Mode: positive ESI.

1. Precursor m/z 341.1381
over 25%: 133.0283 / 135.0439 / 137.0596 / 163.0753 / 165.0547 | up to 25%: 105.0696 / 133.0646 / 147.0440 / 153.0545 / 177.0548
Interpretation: The ion is C20H21O5+. Confidence 1.00. RT 9.6 min.
Assigned peaks: 177.0548 C10H9O3+ loss of C10H12O2; 165.0547 C9H9O3+ loss of C11H12O2; 163.0753 C10H11O2+ loss of C10H10O3; 153.0545 C8H9O3+ loss of C12H12O2; 147.0440 C9H7O2+ loss of C11H14O3; 137.0596 C8H9O2+; 135.0439 C8H7O2+; 133.0646 C9H9O+; 133.0283 C8H5O2+; 105.0696 C8H9+
Structure candidates for C20H20O5 [M+H]+, most likely first: Futoenone, COC1=CC23CC(CC(c4ccc5c(c4)OCO5)C2C)OC3=CC1=O (6%); Burchellin, C=CCC12C=C(OC)C(=O)C=C1OC(c1ccc3c(c1)OCO3)C2C (4%); C=CCC12C(=O)C=C(OC)C(=O)C1C(c1ccc3c(c1)OCO3)C2C (3%); none of these (87%)

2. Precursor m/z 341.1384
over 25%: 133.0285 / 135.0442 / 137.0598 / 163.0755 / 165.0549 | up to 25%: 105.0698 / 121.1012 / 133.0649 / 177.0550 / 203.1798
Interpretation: The ion is C20H21O5+. Confidence 1.00. RT 9.9 min.
Assigned peaks: 177.0550 C10H9O3+ loss of C10H12O2; 165.0549 C9H9O3+ loss of C11H12O2; 163.0755 C10H11O2+ loss of C10H10O3; 137.0598 C8H9O2+; 135.0442 C8H7O2+; 133.0649 C9H9O+; 133.0285 C8H5O2+; 121.1012 C9H13+; 105.0698 C8H9+

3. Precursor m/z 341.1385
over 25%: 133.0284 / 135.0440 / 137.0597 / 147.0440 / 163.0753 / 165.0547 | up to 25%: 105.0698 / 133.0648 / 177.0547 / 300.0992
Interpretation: The ion is C20H21O5+. Confidence 1.00. RT 9.7 min.
Assigned peaks: 300.0992 C17H16O5+•; 177.0547 C10H9O3+ loss of C10H12O2; 165.0547 C9H9O3+ loss of C11H12O2; 163.0753 C10H11O2+ loss of C10H10O3; 147.0440 C9H7O2+ loss of C11H14O3; 137.0597 C8H9O2+; 135.0440 C8H7O2+; 133.0648 C9H9O+; 133.0284 C8H5O2+; 105.0698 C8H9+

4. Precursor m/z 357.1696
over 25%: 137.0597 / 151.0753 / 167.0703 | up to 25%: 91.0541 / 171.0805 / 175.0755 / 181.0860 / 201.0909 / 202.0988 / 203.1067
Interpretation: The ion is C21H25O5+. Confidence 1.00. RT 10.0 min.
Assigned peaks: 203.1067 C13H15O2+ loss of C8H10O3; 202.0988 C13H14O2+•; 201.0909 C13H13O2+ loss of C8H12O3; 181.0860 C10H13O3+ loss of C11H12O2; 175.0755 C11H11O2+ loss of C10H14O3; 171.0805 C12H11O+ loss of C9H14O4; 167.0703 C9H11O3+ loss of C12H14O2; 151.0753 C9H11O2+; 137.0597 C8H9O2+; 91.0541 C7H7+

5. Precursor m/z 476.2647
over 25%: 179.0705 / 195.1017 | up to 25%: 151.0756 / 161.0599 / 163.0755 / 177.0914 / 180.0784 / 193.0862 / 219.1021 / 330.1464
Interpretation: Likely formula C26H34O7 ([M+NH4]+, ion C26H38NO7+). Confidence 0.92. RT 9.9 min.
Assigned peaks: 330.1464 C19H22O5+•; 219.1021 C13H15O3+; 195.1017 C11H15O3+; 193.0862 C11H13O3+; 180.0784 C10H12O3+•; 179.0705 C10H11O3+; 177.0914 C11H13O2+; 163.0755 C10H11O2+; 161.0599 C10H9O2+; 151.0756 C9H11O2+

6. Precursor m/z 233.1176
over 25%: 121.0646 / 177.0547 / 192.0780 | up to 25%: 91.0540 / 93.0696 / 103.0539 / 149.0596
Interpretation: The ion is C14H17O3+. Confidence 1.00. RT 9.8 min.
Assigned peaks: 192.0780 C11H12O3+•; 177.0547 C10H9O3+ loss of C4H8; 149.0596 C9H9O2+ loss of C5H8O; 121.0646 C8H9O+ loss of C6H8O2; 103.0539 C8H7+ loss of C6H10O3; 93.0696 C7H9+ loss of C7H8O3

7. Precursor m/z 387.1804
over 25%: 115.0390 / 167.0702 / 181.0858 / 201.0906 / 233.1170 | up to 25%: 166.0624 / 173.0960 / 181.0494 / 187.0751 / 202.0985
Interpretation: The ion is C22H27O6+. Confidence 1.00. RT 9.8 min.
Assigned peaks: 233.1170 C14H17O3+ loss of C8H10O3; 202.0985 C13H14O2+•; 201.0906 C13H13O2+ loss of C9H14O4; 187.0751 C12H11O2+; 181.0858 C10H13O3+; 181.0494 C9H9O4+; 173.0960 C12H13O+; 167.0702 C9H11O3+; 166.0624 C9H10O3+•; 115.0390 C5H7O3+

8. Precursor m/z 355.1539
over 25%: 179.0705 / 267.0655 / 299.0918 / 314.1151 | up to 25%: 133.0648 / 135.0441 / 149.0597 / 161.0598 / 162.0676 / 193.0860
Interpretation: Likely formula C21H22O5 ([M+H]+, ion C21H23O5+). Confidence 0.76. RT 9.6 min.
Assigned peaks: 314.1151 C18H18O5+•; 299.0918 C17H15O5+ loss of C4H8; 267.0655 C16H11O4+ loss of C5H12O; 193.0860 C11H13O3+ loss of C10H10O2; 179.0705 C10H11O3+ loss of C11H12O2; 162.0676 C10H10O2+•; 161.0598 C10H9O2+ loss of C11H14O3; 149.0597 C9H9O2+; 135.0441 C8H7O2+; 133.0648 C9H9O+

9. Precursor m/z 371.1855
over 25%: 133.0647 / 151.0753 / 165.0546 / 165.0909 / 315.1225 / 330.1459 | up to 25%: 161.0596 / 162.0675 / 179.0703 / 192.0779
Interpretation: The ion is C22H27O5+. Confidence 1.00. RT 9.7 min.
Assigned peaks: 330.1459 C19H22O5+•; 315.1225 C18H19O5+ loss of C4H8; 192.0779 C11H12O3+•; 179.0703 C10H11O3+ loss of C12H16O2; 165.0909 C10H13O2+; 165.0546 C9H9O3+; 162.0675 C10H10O2+•; 161.0596 C10H9O2+; 151.0753 C9H11O2+; 133.0647 C9H9O+

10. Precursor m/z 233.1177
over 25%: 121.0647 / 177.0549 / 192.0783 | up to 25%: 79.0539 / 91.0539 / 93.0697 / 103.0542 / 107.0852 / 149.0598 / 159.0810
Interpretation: The ion is C14H17O3+. Confidence 1.00. RT 9.7 min.
Assigned peaks: 192.0783 C11H12O3+•; 177.0549 C10H9O3+ loss of C4H8; 159.0810 C11H11O+ loss of C3H6O2; 149.0598 C9H9O2+ loss of C5H8O; 121.0647 C8H9O+ loss of C6H8O2; 107.0852 C8H11+ loss of C6H6O3; 103.0542 C8H7+ loss of C6H10O3; 93.0697 C7H9+ loss of C7H8O3; 91.0539 C7H7+ loss of C7H10O3; 79.0539 C6H7+ loss of C8H10O3

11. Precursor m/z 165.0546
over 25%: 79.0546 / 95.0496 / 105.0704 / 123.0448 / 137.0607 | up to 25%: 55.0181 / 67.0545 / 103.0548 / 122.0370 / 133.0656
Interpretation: The ion is C9H9O3+. Confidence 1.00. RT 9.5 min.
Assigned peaks: 123.0448 C7H7O2+ loss of C2H2O; 103.0548 C8H7+ loss of CH2O3; 95.0496 C6H7O+ loss of C3H2O2; 79.0546 C6H7+ loss of C3H2O3; 67.0545 C5H7+ loss of C4H2O3; 55.0181 C3H3O+ loss of C6H6O2

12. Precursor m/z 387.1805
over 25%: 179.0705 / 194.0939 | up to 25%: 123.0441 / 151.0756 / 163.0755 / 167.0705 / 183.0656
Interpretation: The ion is C22H27O6+. Confidence 0.97. RT 9.8 min.
Assigned peaks: 194.0939 C11H14O3+•; 183.0656 C9H11O4+; 179.0705 C10H11O3+; 163.0755 C10H11O2+; 151.0756 C9H11O2+; 123.0441 C7H7O2+

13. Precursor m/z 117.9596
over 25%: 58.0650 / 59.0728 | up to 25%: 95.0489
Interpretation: Unassigned. RT 9.8 min.

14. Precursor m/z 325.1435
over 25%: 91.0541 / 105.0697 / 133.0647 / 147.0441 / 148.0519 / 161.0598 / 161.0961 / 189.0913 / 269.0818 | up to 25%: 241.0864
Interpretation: The ion is C20H21O4+. Confidence 1.00. RT 9.9 min.
Assigned peaks: 241.0864 C15H13O3+ loss of C5H8O; 189.0913 C12H13O2+ loss of C8H8O2; 161.0961 C11H13O+ loss of C9H8O3; 161.0598 C10H9O2+ loss of C10H12O2; 148.0519 C9H8O2+•; 147.0441 C9H7O2+ loss of C11H14O2; 133.0647 C9H9O+ loss of C11H12O3; 105.0697 C8H9+; 91.0541 C7H7+

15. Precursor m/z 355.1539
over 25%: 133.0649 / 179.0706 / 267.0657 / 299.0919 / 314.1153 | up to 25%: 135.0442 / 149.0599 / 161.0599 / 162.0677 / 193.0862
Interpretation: Likely formula C21H22O5 ([M+H]+, ion C21H23O5+). Confidence 0.76. RT 9.6 min.
Assigned peaks: 314.1153 C18H18O5+•; 299.0919 C17H15O5+ loss of C4H8; 267.0657 C16H11O4+ loss of C5H12O; 193.0862 C11H13O3+ loss of C10H10O2; 179.0706 C10H11O3+ loss of C11H12O2; 162.0677 C10H10O2+•; 161.0599 C10H9O2+ loss of C11H14O3; 149.0599 C9H9O2+; 135.0442 C8H7O2+; 133.0649 C9H9O+

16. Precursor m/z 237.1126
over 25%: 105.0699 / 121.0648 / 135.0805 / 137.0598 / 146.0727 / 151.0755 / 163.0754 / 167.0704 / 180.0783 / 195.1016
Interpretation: Likely formula C13H16O4 ([M+H]+, ion C13H17O4+). Confidence 0.98. RT 9.9 min.
Assigned peaks: 195.1016 C11H15O3+ loss of C2H2O; 180.0783 C10H12O3+•; 167.0704 C9H11O3+ loss of C4H6O; 163.0754 C10H11O2+ loss of C3H6O2; 151.0755 C9H11O2+ loss of C4H6O2; 146.0727 C10H10O+•; 137.0598 C8H9O2+ loss of C5H8O2; 135.0805 C9H11O+ loss of C4H6O3; 121.0648 C8H9O+ loss of C5H8O3; 105.0699 C8H9+ loss of C5H8O4

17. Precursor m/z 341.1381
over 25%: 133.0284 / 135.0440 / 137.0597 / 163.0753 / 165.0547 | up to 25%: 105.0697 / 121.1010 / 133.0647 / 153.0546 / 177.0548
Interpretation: The ion is C20H21O5+. Confidence 1.00. RT 10.0 min.
Assigned peaks: 177.0548 C10H9O3+ loss of C10H12O2; 165.0547 C9H9O3+ loss of C11H12O2; 163.0753 C10H11O2+ loss of C10H10O3; 153.0546 C8H9O3+ loss of C12H12O2; 137.0597 C8H9O2+; 135.0440 C8H7O2+; 133.0647 C9H9O+; 133.0284 C8H5O2+; 105.0697 C8H9+
Structure candidates for C20H20O5 [M+H]+, most likely first: Futoenone, COC1=CC23CC(CC(c4ccc5c(c4)OCO5)C2C)OC3=CC1=O (6%); Burchellin, C=CCC12C=C(OC)C(=O)C=C1OC(c1ccc3c(c1)OCO3)C2C (4%); C=CCC12C(=O)C=C(OC)C(=O)C1C(c1ccc3c(c1)OCO3)C2C (3%); none of these (87%)

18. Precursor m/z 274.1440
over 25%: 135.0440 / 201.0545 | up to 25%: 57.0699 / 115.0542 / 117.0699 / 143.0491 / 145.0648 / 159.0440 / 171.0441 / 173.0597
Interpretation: Piperlonguminine, C16H19NO3, [M+H]+, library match (level 2). SMILES CC(C)CNC(=O)C=CC=Cc1ccc2c(c1)OCO2. RT 9.6 min.
Assigned peaks: 201.0545 C12H9O3+ (piece *C(=O)C=CC=Cc1ccc2c(c1)OCO2); 173.0597 C11H9O2+ (piece *C=CC=Cc1ccc2c(c1)OCO2); 171.0441 C11H7O2+ loss of C5H13NO; 159.0440 C10H7O2+ loss of C6H13NO; 145.0648 C10H9O+ loss of C6H11NO2; 143.0491 C10H7O+ loss of C6H13NO2; 135.0440 C8H7O2+ loss of C8H13NO; 117.0699 C9H9+ loss of C7H11NO3; 115.0542 C9H7+ loss of C7H13NO3; 57.0699 C4H9+ (piece *CC(C)C)

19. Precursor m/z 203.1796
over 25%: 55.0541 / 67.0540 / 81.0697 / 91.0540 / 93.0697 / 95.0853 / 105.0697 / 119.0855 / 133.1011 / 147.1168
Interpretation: The ion is C15H23+. Confidence 1.00. RT 10.0 min.
Assigned peaks: 147.1168 C11H15+ loss of C4H8; 133.1011 C10H13+ loss of C5H10; 119.0855 C9H11+ loss of C6H12; 105.0697 C8H9+ loss of C7H14; 95.0853 C7H11+ loss of C8H12; 93.0697 C7H9+ loss of C8H14; 91.0540 C7H7+ loss of C8H16; 81.0697 C6H9+ loss of C9H14; 67.0540 C5H7+ loss of C10H16; 55.0541 C4H7+ loss of C11H16

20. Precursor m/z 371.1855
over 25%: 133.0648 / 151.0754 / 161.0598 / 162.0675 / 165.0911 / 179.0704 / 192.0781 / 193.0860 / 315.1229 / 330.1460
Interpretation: The ion is C22H27O5+. Confidence 1.00. RT 9.7 min.
Assigned peaks: 330.1460 C19H22O5+•; 315.1229 C18H19O5+ loss of C4H8; 193.0860 C11H13O3+ loss of C11H14O2; 192.0781 C11H12O3+•; 179.0704 C10H11O3+ loss of C12H16O2; 165.0911 C10H13O2+; 162.0675 C10H10O2+•; 161.0598 C10H9O2+; 151.0754 C9H11O2+; 133.0648 C9H9O+

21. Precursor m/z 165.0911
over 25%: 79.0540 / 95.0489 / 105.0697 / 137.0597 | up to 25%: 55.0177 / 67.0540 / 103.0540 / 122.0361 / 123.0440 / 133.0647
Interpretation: The ion is C10H13O2+. Likely class: Phenols. Possibly formed in the source. Confidence 1.00. RT 9.6 min.
Assigned peaks: 137.0597 C8H9O2+ loss of C2H4; 133.0647 C9H9O+ loss of CH4O; 123.0440 C7H7O2+ loss of C3H6; 105.0697 C8H9+ loss of C2H4O2; 103.0540 C8H7+ loss of C2H6O2; 95.0489 C6H7O+ loss of C4H6O; 79.0540 C6H7+ loss of C4H6O2; 67.0540 C5H7+ loss of C5H6O2; 55.0177 C3H3O+ loss of C7H10O

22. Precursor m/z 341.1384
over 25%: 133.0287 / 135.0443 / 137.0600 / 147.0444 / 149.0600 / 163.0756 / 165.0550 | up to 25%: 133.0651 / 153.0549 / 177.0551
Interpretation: The ion is C20H21O5+. Confidence 1.00. RT 9.5 min.
Assigned peaks: 177.0551 C10H9O3+ loss of C10H12O2; 165.0550 C9H9O3+ loss of C11H12O2; 163.0756 C10H11O2+ loss of C10H10O3; 153.0549 C8H9O3+ loss of C12H12O2; 149.0600 C9H9O2+ loss of C11H12O3; 147.0444 C9H7O2+ loss of C11H14O3; 137.0600 C8H9O2+; 135.0443 C8H7O2+; 133.0651 C9H9O+; 133.0287 C8H5O2+
Structure candidates for C20H20O5 [M+H]+, most likely first: Futoenone, COC1=CC23CC(CC(c4ccc5c(c4)OCO5)C2C)OC3=CC1=O (5%); Burchellin, C=CCC12C=C(OC)C(=O)C=C1OC(c1ccc3c(c1)OCO3)C2C (4%); C=CCC12C(=O)C=C(OC)C(=O)C1C(c1ccc3c(c1)OCO3)C2C (3%); none of these (88%)

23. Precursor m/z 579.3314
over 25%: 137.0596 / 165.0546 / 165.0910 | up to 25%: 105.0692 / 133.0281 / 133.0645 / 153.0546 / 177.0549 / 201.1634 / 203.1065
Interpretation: Precursor ion composition C35H47O7+; no structure assigned. RT 9.8 min.
Assigned peaks: 203.1065 C13H15O2+; 177.0549 C10H9O3+; 165.0910 C10H13O2+; 165.0546 C9H9O3+; 153.0546 C8H9O3+; 137.0596 C8H9O2+; 133.0645 C9H9O+; 133.0281 C8H5O2+; 105.0692 C8H9+

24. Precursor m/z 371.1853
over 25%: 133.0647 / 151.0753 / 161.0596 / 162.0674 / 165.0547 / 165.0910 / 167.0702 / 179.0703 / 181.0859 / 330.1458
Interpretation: The ion is C22H27O5+. Confidence 1.00. RT 9.8 min.
Assigned peaks: 330.1458 C19H22O5+•; 181.0859 C10H13O3+ loss of C12H14O2; 179.0703 C10H11O3+ loss of C12H16O2; 167.0702 C9H11O3+; 165.0910 C10H13O2+; 165.0547 C9H9O3+; 162.0674 C10H10O2+•; 161.0596 C10H9O2+; 151.0753 C9H11O2+; 133.0647 C9H9O+

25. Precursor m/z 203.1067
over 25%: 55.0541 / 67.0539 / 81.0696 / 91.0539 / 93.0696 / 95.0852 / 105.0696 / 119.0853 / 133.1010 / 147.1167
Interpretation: The ion is C13H15O2+. Possibly formed in the source. Confidence 0.99. RT 10.0 min.
Assigned peaks: 147.1167 C11H15+ loss of C2O2; 133.1010 C10H13+ loss of C3H2O2; 119.0853 C9H11+ loss of C4H4O2; 105.0696 C8H9+ loss of C5H6O2; 95.0852 C7H11+ loss of C6H4O2; 93.0696 C7H9+ loss of C6H6O2; 91.0539 C7H7+ loss of C6H8O2; 81.0696 C6H9+ loss of C7H6O2; 67.0539 C5H7+ loss of C8H8O2; 55.0541 C4H7+ loss of C9H8O2

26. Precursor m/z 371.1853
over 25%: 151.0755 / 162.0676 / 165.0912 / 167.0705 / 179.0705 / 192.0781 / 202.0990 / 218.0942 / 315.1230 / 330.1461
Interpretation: The ion is C22H27O5+. Confidence 1.00. RT 10.0 min.
Assigned peaks: 330.1461 C19H22O5+•; 315.1230 C18H19O5+ loss of C4H8; 218.0942 C13H14O3+•; 202.0990 C13H14O2+•; 192.0781 C11H12O3+•; 179.0705 C10H11O3+ loss of C12H16O2; 167.0705 C9H11O3+; 165.0912 C10H13O2+; 162.0676 C10H10O2+•; 151.0755 C9H11O2+

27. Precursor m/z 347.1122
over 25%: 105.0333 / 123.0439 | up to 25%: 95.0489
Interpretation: The ion is C18H19O7+. Likely class: Benzene and substituted derivatives. Confidence 1.00. RT 9.5 min.
Assigned peaks: 123.0439 C7H7O2+; 105.0333 C7H5O+; 95.0489 C6H7O+
Structure candidates, most likely first: CC(=O)OC1C=CC2OC2(COC(=O)c2ccccc2)C1OC(C)=O as [M+H]+ (13%); CC(=O)OC1C=CC(O)C(O)(COC(=O)c2ccccc2)C1OC(C)=O as [M+H-H2O]+ (3%); none of these (84%)

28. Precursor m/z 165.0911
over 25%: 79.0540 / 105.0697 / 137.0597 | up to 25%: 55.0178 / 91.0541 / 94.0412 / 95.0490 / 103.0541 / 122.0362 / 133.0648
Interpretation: The ion is C10H13O2+. Confidence 1.00. May be an in-source fragment of scan 23. RT 9.8 min.
Assigned peaks: 137.0597 C8H9O2+ loss of C2H4; 133.0648 C9H9O+ loss of CH4O; 105.0697 C8H9+ loss of C2H4O2; 103.0541 C8H7+ loss of C2H6O2; 95.0490 C6H7O+ loss of C4H6O; 91.0541 C7H7+ loss of C3H6O2; 79.0540 C6H7+ loss of C4H6O2; 55.0178 C3H3O+ loss of C7H10O

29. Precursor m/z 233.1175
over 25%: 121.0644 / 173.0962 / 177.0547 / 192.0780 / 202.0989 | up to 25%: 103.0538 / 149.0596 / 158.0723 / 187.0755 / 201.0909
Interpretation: The ion is C14H17O3+. Confidence 1.00. RT 10.0 min.
Assigned peaks: 202.0989 C13H14O2+•; 201.0909 C13H13O2+ loss of CH4O; 192.0780 C11H12O3+•; 187.0755 C12H11O2+ loss of C2H6O; 177.0547 C10H9O3+ loss of C4H8; 173.0962 C12H13O+ loss of C2H4O2; 158.0723 C11H10O+•; 149.0596 C9H9O2+ loss of C5H8O; 121.0644 C8H9O+ loss of C6H8O2; 103.0538 C8H7+ loss of C6H10O3

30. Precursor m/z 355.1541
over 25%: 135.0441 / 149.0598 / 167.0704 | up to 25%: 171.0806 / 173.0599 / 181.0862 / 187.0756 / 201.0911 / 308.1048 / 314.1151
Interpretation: The ion is C21H23O5+. Confidence 1.00. RT 9.5 min.
Assigned peaks: 314.1151 C18H18O5+•; 308.1048 C19H16O4+•; 201.0911 C13H13O2+ loss of C8H10O3; 187.0756 C12H11O2+ loss of C9H12O3; 181.0862 C10H13O3+ loss of C11H10O2; 173.0599 C11H9O2+ loss of C10H14O3; 171.0806 C12H11O+ loss of C9H12O4; 167.0704 C9H11O3+ loss of C12H12O2; 149.0598 C9H9O2+; 135.0441 C8H7O2+

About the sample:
Organism: Piper
MS platform: Orbitrap ID-X
Preparation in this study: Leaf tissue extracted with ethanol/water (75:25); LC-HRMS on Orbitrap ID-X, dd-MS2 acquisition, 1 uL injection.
Material: leaf
Extract: ethanol/water 75:25
Method: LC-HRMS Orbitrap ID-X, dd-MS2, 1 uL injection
Title: Piper Plants LC-HRMS Screening
Keywords: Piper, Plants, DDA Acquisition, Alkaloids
